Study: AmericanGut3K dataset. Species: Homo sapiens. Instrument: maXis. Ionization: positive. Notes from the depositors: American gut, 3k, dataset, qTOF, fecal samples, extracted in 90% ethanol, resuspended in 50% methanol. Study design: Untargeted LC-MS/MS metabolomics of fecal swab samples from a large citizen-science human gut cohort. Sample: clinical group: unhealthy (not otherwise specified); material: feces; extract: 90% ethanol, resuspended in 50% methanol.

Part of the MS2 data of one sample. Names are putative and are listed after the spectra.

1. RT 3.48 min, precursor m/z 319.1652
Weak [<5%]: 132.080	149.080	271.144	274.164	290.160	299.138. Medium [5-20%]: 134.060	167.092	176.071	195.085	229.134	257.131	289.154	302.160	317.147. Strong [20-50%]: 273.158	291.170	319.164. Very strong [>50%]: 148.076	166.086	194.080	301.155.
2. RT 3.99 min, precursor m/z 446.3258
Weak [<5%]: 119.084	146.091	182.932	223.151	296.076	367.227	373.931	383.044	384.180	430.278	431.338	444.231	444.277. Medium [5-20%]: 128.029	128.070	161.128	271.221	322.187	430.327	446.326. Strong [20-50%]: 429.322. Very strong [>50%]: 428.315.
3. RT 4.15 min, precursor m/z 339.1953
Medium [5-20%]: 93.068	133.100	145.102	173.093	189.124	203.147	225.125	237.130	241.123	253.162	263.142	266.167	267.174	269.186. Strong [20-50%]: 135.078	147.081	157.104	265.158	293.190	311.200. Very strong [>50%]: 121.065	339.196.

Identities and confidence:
1 (319.1652): C17H23N2O4+; most likely C17H22N2O4 as [M+H]+. No structure assigned. Estimated probability 0.95.
Peak formulas, by exact mass: 319.164 precursor; 301.155 C17H21N2O3+ (H2O lost); 291.170 C16H23N2O3+ (CO lost); 289.154 C16H21N2O3+ (CH2O lost); 273.158 C16H21N2O2+ (CH2O2 lost); 229.134 C14H17N2O+ (C3H6O3 lost); 194.080 C10H12NO3+; 176.071 C10H10NO2+; 166.086 C9H12NO2+; 148.076 C9H10NO+; 134.060 C8H8NO+
2 (446.3258): Composition C27H44NO4+; not identified further. Class: Steroids and steroid derivatives.
Peak formulas, by exact mass: 446.326 precursor; 429.322 C27H43NO3+•; 428.315 C27H42NO3+ (H2O lost); 128.070 C6H10NO2+; 119.084 C9H11+
3 (339.1953): Composition C22H27O3+; not identified further.
Possible structures (probability): CC12C=CC(=O)C=C1CCC1C2C=CC2(C)C1CCC21CCC(=O)O1 as [M+H]+: 0.19; CC1CC2C3CCC4=CC(=O)C=CC4(C)C3C(O)CC2(C)C1(O)C(=O)CO as [M+H-2H2O]+: 0.19; CC1CC2C3CCC4=CC(=O)C=CC4(C)C3C=CC2(C)C1(O)C(=O)CO as [M+H-H2O]+: 0.08; Etiprednol, CCOC(=O)C1(O)CCC2C3CCC4=CC(=O)C=CC4(C)C3C(O)CC21C as [M+H-2H2O]+: 0.03; not listed: 0.51
Peak formulas, by exact mass: 339.196 precursor; 311.200 C21H27O2+ (CO lost); 293.190 C21H25O+ (CH2O2 lost); 267.174 C19H23O+ (C3H4O2 lost); 266.167 C19H22O+•; 265.158 C19H21O+ (C3H6O2 lost); 263.142 C19H19O+ (C3H8O2 lost); 241.123 C16H17O2+ (C6H10O lost); 147.081 C10H11O+; 145.102 C11H13+; 133.100 C10H13+; 121.065 C8H9O+
